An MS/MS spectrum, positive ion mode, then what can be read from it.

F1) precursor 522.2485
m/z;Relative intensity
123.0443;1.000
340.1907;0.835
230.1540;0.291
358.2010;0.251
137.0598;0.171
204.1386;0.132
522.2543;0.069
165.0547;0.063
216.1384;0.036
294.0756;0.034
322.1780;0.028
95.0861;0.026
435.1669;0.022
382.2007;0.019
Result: Ion formula probably C30H36NO7+. (p = 0.70). RT 254 s.
Fragment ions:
- 522.2543: C30H36NO7+ (precursor)
- 358.2010: C21H28NO4+
- 340.1907: C21H26NO3+
- 230.1540: C15H20NO+
- 204.1386: C13H18NO+
- 165.0547: C9H9O3+
- 137.0598: C8H9O2+
- 123.0443: C7H7O2+

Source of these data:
Organism: Homo sapiens
Mass spectrometer: Q Exactive
Sample metadata: treatment: anti-inflammatory diet; extract: methanol-water (1:1); time: visit T1; clinical group: rheumatoid arthritis; method: C18 reverse phase, ESI positive, Q Exactive; material: feces
Data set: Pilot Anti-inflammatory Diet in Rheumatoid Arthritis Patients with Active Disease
Tags: rheumatoid arthritis, diet
Accession: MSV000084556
